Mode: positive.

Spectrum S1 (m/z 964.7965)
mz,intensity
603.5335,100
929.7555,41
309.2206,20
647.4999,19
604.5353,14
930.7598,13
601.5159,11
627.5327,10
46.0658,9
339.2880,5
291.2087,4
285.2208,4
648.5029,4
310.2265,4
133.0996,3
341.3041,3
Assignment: Not annotated.

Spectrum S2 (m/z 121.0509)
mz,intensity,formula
121.0507,100,C5H5N4+ (precursor)
94.0401,74,C4H4N3+ (HCN lost)
67.0292,25,C3H3N2+ (C2H2N2 lost)
52.0186,7,C3H2N+ (C2H3N3 lost)
43.0290,3,
Assignment: [M+H]+, C5H4N4, c1ncc2nc[nH]c2n1, Purine [level 2]. Belongs to Imidazopyrimidines.

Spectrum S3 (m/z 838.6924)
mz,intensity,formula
519.4390,100,C33H59O4+
838.6887,43,C53H92NO6+ (precursor)
621.4891,23,C41H65O4+
517.4248,23,C33H57O4+
541.4283,19,
81.0704,16,C6H9+
285.2235,16,
565.4767,16,
86.0602,15,
201.1628,13,C15H21+
135.1175,13,C10H15+
821.6564,12,
267.2119,12,
257.2121,11,
543.4415,10,C35H59O4+
95.0842,10,
337.2735,9,C21H37O3+
520.4403,8,
Assignment: The ion is C53H92NO6+. Likely class: Glycerolipids. Confidence 0.97.

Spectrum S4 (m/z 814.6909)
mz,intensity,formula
517.4244,100,C33H57O4+
519.4394,62,C33H59O4+
599.5026,46,C39H67O4+
814.6888,39,C51H92NO6+ (precursor)
597.4874,36,C39H65O4+
797.6611,32,C51H89O6+ (NH3 lost)
543.4400,19,C35H59O4+
571.4731,19,C37H63O4+
184.0740,13,
261.2209,12,C18H29O+
518.4292,11,
545.4542,9,C35H61O4+
95.0855,7,C7H11+
263.2364,7,C18H31O+
600.5049,7,
520.4454,6,
86.0597,6,C4H8NO+
798.6587,6,C50H88NO6+ (CH4 lost)
Assignment: Level 3: TG 48:5 | C51H88O6 | [M+NH4]+.

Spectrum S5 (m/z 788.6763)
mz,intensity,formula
467.4085,100,C29H55O4+
184.0723,30,
287.2364,27,C20H31O+
788.6704,26,C49H90NO6+ (precursor)
543.4399,24,C35H59O4+
571.4699,23,C37H63O4+
515.4094,22,C33H55O4+
269.2252,21,C20H29+
521.4573,20,C33H61O4+
489.3952,16,C31H53O4+
203.1808,15,
771.6448,14,
257.2126,13,C18H27N+•
468.4118,12,
133.1005,11,C10H13+
549.4890,10,C35H65O4+
575.4998,10,
493.4242,10,C31H57O4+
Assignment: Lipid: TG 46:4 (C49H86O6, [M+NH4]+).

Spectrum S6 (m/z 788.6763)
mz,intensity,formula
467.4086,100,C29H55O4+
515.4097,27,C33H55O4+
287.2354,26,C20H31O+
543.4376,25,
184.0723,24,
788.6697,23,C49H90NO6+ (precursor)
521.4570,23,C33H61O4+
571.4702,22,C37H63O4+
575.5023,20,C37H67O4+
468.4138,13,
203.1786,12,C15H23+
771.6456,12,C49H87O6+ (NH3 lost)
491.4082,10,C31H55O4+
269.2261,9,C20H29+
123.1158,8,C9H15+
55.0553,8,
493.4228,7,C31H57O4+
547.4677,7,
Assignment: Lipid: TG 46:4 (C49H86O6, [M+NH4]+).

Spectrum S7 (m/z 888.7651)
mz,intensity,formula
615.4971,100,C39H67O5+
575.5027,95,C37H67O4+
591.4974,72,C37H67O5+
589.4815,38,C37H65O5+
888.7603,26,C55H102NO7+ (precursor)
871.7343,26,C55H99O7+ (NH3 lost)
616.5001,21,
576.5052,13,
601.5186,13,C39H69O4+
629.5466,12,
46.0661,10,
279.2308,10,C18H31O2+
592.5005,10,
617.5129,9,C39H69O5+
628.5399,7,
569.4526,6,
872.7385,6,
590.4883,6,
Assignment: The ion is C55H102NO7+. Likely class: Glycerolipids. Confidence 0.99.

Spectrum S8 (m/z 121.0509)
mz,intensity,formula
121.0504,100,C5H5N4+ (precursor)
94.0401,52,C4H4N3+ (HCN lost)
67.0288,13,C3H3N2+ (C2H2N2 lost)
52.0177,2,C3H2N+ (C2H3N3 lost)
Assignment: Neutral formula C5H4N4 ([M+H]+); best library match Purine, SMILES c1ncc2nc[nH]c2n1. (Imidazopyrimidines).

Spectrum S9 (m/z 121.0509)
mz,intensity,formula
121.0507,100,C5H5N4+ (precursor)
94.0400,63,C4H4N3+ (HCN lost)
67.0290,21,C3H3N2+ (C2H2N2 lost)
52.0183,6,C3H2N+ (C2H3N3 lost)
Assignment: C5H4N4, seen as [M+H]+. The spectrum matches Purine, c1ncc2nc[nH]c2n1 (MSI level 2). Belongs to Organoheterocyclic compounds > Imidazopyrimidines.

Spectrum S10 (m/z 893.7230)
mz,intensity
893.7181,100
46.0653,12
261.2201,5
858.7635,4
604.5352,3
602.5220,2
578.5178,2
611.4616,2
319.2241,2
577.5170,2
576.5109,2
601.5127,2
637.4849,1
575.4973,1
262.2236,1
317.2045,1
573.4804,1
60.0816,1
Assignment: No annotation.

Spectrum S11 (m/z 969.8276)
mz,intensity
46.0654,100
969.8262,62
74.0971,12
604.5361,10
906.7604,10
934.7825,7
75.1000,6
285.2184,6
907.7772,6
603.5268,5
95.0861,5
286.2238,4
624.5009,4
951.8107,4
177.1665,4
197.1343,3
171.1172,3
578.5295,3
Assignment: Unknown.

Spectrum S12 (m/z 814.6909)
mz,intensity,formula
519.4393,100,C33H59O4+
517.4239,72,C33H57O4+
597.4864,52,C39H65O4+
814.6894,42,C51H92NO6+ (precursor)
797.6631,28,C51H89O6+ (NH3 lost)
261.2207,24,C18H29O+
599.5020,20,C39H67O4+
243.2092,18,
520.4459,13,C33H60O4+•
573.4869,11,C37H65O4+
337.2718,9,
569.4539,9,C37H61O4+
257.2104,8,C15H29O3+
543.4429,8,
163.1465,8,
109.1015,7,C8H13+
598.4893,7,
515.4041,6,
Assignment: Lipid: TG 48:5 (C51H88O6, [M+NH4]+). Only the total of carbons and double bonds is known.

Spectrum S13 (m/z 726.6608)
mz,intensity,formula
453.3922,100,C28H53O4+
467.4093,67,C29H55O4+
537.4861,53,C34H65O4+
481.4248,46,C30H57O4+
509.4562,45,C32H61O4+
439.3818,23,
495.4403,18,C31H59O4+
454.3980,15,
95.0858,15,C7H11+
510.4606,14,
523.4714,13,C33H63O4+
468.4098,12,
46.0655,10,C2H8N+
538.4886,9,
726.6580,9,C44H88NO6+ (precursor)
71.0847,5,C5H11+
97.1018,5,C7H13+
183.1742,5,C12H23O+
Assignment: triacylglycerol; TG 41:0; C44H84O6; [M+NH4]+. Only the total of carbons and double bonds is known.

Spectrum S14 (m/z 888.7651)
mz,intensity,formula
589.4820,100,C37H65O5+
591.4971,91,C37H67O5+
615.4963,76,C39H67O5+
601.5162,54,C39H69O4+
575.5015,39,C37H67O4+
888.7614,39,C55H102NO7+ (precursor)
871.7388,24,C55H99O7+ (NH3 lost)
603.5323,22,C39H71O4+
629.5486,14,C41H73O4+
590.4844,14,
592.5044,11,C37H68O5+•
628.5349,11,
577.5165,11,C37H69O4+
46.0660,10,
872.7396,9,
576.5037,8,
519.4380,8,C33H59O4+
616.5007,8,
Assignment: The ion is C55H102NO7+. Likely class: Glycerolipids. Confidence 0.99.

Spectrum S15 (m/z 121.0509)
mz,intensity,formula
121.0507,100,C5H5N4+ (precursor)
94.0398,57,C4H4N3+ (HCN lost)
67.0291,22,C3H3N2+ (C2H2N2 lost)
52.0180,4,C3H2N+ (C2H3N3 lost)
43.0297,3,
Assignment: Putatively Purine (C5H4N4, [M+H]+): c1ncc2nc[nH]c2n1. (Imidazopyrimidines).

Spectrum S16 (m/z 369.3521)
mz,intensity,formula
369.3518,100,C27H45+ (precursor)
109.1014,85,C8H13+
135.1169,61,C10H15+
95.0854,56,C7H11+
147.1164,55,C11H15+
71.0861,42,C5H11+
161.1316,41,C12H17+
83.0854,40,C6H11+
97.1004,39,C7H13+
57.0697,32,C4H9+
81.0697,31,C6H9+
243.2098,26,C18H27+
175.1471,25,C13H19+
67.0544,25,C5H7+
287.2741,21,C21H35+ (C6H10 lost)
173.1292,21,
123.1170,20,C9H15+
107.0835,18,
Assignment: The ion is C27H45+. Likely class: Steroids and steroid derivatives. Confidence 1.00.

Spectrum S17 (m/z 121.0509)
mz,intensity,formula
121.0509,100,C5H5N4+ (precursor)
94.0400,58,C4H4N3+ (HCN lost)
67.0293,19,C3H3N2+ (C2H2N2 lost)
52.0184,8,C3H2N+ (C2H3N3 lost)
43.0294,3,
40.0180,2,C2H2N+ (C3H3N3 lost)
Assignment: Putatively Purine (C5H4N4, [M+H]+): n1cnc2[nH]cnc2c1. Compound class: Organoheterocyclic compounds / Imidazopyrimidines.

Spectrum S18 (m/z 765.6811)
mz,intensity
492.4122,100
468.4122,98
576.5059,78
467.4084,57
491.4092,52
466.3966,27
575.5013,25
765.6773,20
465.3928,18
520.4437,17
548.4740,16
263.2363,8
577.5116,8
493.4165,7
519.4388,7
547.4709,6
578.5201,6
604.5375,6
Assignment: No confident match or formula.

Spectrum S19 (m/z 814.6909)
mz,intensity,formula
521.4547,100,C33H61O4+
493.4252,91,C31H57O4+
814.6876,81,C51H92NO6+ (precursor)
797.6605,51,
597.4877,43,C39H65O4+
517.4243,42,C33H57O4+
541.4249,36,C35H57O4+
519.4411,27,C33H59O4+
601.5186,27,C39H69O4+
515.4082,25,C33H55O4+
184.0736,24,
569.4566,24,C37H61O4+
543.4384,24,C35H59O4+
259.2047,21,C18H27O+
599.5017,20,C39H67O4+
571.4718,20,C37H63O4+
467.4078,19,C29H55O4+
573.4870,18,C37H65O4+
Assignment: [M+NH4]+ of TG 48:5, C51H88O6 (rule-based lipid annotation).

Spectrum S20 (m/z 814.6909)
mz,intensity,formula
493.4249,100,C31H57O4+
814.6865,56,C51H92NO6+ (precursor)
184.0735,33,
797.6635,31,C51H89O6+ (NH3 lost)
521.4543,29,C33H61O4+
543.4393,26,C35H59O4+
597.4847,26,C39H65O4+
547.4719,22,C35H63O4+
203.1790,22,C15H23+
517.4258,20,C33H57O4+
601.5142,20,
515.4124,19,
571.4720,19,C37H63O4+
569.4583,18,
414.1487,17,
541.4232,16,C35H57O4+
287.2371,15,C20H31O+
467.4074,14,C29H55O4+
Assignment: Level 3: TG 48:5 | C51H88O6 | [M+NH4]+.

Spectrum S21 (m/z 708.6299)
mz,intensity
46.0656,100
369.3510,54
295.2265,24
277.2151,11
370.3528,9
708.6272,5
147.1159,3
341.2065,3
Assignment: Unknown.

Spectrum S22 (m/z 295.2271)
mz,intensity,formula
151.1114,100,C10H15O+
93.0694,74,C7H9+
81.0701,56,C6H9+
67.0545,55,C5H7+
95.0490,55,C6H7O+
81.0330,53,C5H5O+
69.0696,53,C5H9+
79.0539,53,C6H7+
107.0852,43,C8H11+
133.1007,39,C10H13+
83.0488,33,C5H7O+
105.0697,32,C8H9+
95.0857,32,C7H11+
91.0540,30,C7H7+
202.8718,29,
277.2155,26,C18H29O2+ (H2O lost)
109.0642,21,C7H9O+
57.0702,21,C4H9+
Assignment: The ion is C18H31O3+. Likely class: Fatty Acyls. Confidence 1.00.

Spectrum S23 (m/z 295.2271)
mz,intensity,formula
81.0694,100,C6H9+
69.0701,99,C5H9+
93.0694,86,C7H9+
151.1116,86,C10H15O+
79.0539,79,C6H7+
67.0541,78,C5H7+
95.0484,76,C6H7O+
105.0697,59,C8H9+
133.1007,54,C10H13+
107.0849,53,C8H11+
109.1011,46,C8H13+
277.2157,46,C18H29O2+ (H2O lost)
55.0541,45,C4H7+
81.0336,42,C5H5O+
95.0847,39,C7H11+
83.0864,34,C6H11+
109.0640,30,C7H9O+
147.1166,30,C11H15+
Assignment: The ion is C18H31O3+. Likely class: Fatty Acyls. Confidence 1.00.

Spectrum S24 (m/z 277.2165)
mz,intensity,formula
81.0700,100,C6H9+
81.0332,94,C5H5O+
69.0701,90,C5H9+
95.0491,82,C6H7O+
67.0543,72,C5H7+
79.0537,65,C6H7+
93.0690,64,C7H9+
107.0860,63,C8H11+
55.0545,60,C4H7+
151.1116,52,C10H15O+
277.2145,39,C18H29O2+ (precursor)
105.0689,38,C8H9+
133.1002,36,C10H13+
95.0852,34,C7H11+
109.1019,31,C8H13+
91.0536,30,C7H7+
165.1281,29,C11H17O+
83.0491,27,C5H7O+
Assignment: The ion is C18H29O2+. Confidence 1.00.

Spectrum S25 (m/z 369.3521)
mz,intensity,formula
369.3514,100,C27H45+ (precursor)
147.1165,90,C11H15+
161.1325,61,C12H17+
95.0855,45,C7H11+
109.1011,40,C8H13+
83.0858,38,C6H11+
81.0697,37,C6H9+
175.1483,32,C13H19+
135.1171,32,C10H15+
57.0701,30,C4H9+
149.1315,29,C11H17+
121.1007,24,C9H13+
97.1009,22,C7H13+
203.1786,22,C15H23+
71.0861,20,C5H11+
215.1797,18,C16H23+
107.0856,18,C8H11+
111.1169,17,C8H15+
Assignment: The ion is C27H45+. Likely class: Steroids and steroid derivatives. Confidence 1.00.

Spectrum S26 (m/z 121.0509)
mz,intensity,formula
121.0504,100,C5H5N4+ (precursor)
94.0397,71,C4H4N3+ (HCN lost)
67.0292,24,C3H3N2+ (C2H2N2 lost)
52.0185,7,C3H2N+ (C2H3N3 lost)
40.0183,2,C2H2N+ (C3H3N3 lost)
Assignment: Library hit: Purine; C5H4N4; [M+H]+; c1ncc2nc[nH]c2n1. Belongs to Imidazopyrimidines.

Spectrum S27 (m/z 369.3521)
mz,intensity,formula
369.3508,100,C27H45+ (precursor)
147.1164,78,C11H15+
81.0698,56,C6H9+
161.1326,56,C12H17+
109.1009,55,C8H13+
95.0851,52,C7H11+
135.1164,44,C10H15+
175.1473,35,C13H19+
83.0854,31,C6H11+
215.1785,28,C16H23+
123.1161,25,C9H15+
107.0848,24,C8H11+
133.1006,24,C10H13+
57.0700,22,C4H9+
149.1318,20,C11H17+
111.1169,18,C8H15+
119.0854,18,C9H11+
189.1638,17,C14H21+
Assignment: The ion is C27H45+. Likely class: Steroids and steroid derivatives. Confidence 1.00.

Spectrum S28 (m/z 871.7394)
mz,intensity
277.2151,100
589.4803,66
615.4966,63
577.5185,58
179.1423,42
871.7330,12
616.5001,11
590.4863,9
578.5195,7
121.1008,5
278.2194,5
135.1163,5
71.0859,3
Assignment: No annotation.

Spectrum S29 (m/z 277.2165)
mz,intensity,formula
67.0543,100,C5H7+
81.0696,100,C6H9+
93.0695,82,C7H9+
69.0703,81,C5H9+
81.0334,77,C5H5O+
95.0492,65,C6H7O+
55.0546,63,C4H7+
79.0542,54,C6H7+
277.2166,46,C18H29O2+ (precursor)
133.1002,45,C10H13+
107.0853,43,C8H11+
105.0695,41,C8H9+
95.0856,36,C7H11+
43.0542,33,C3H7+
165.1278,32,C11H17O+
151.1117,32,C10H15O+
109.1009,29,C8H13+
57.0702,28,C4H9+
Assignment: The ion is C18H29O2+. Confidence 1.00.

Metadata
Organism: Homo sapiens
Instrument: 6545 Q-TOF LC/MS
Dose: 50 uL injection
Dataset: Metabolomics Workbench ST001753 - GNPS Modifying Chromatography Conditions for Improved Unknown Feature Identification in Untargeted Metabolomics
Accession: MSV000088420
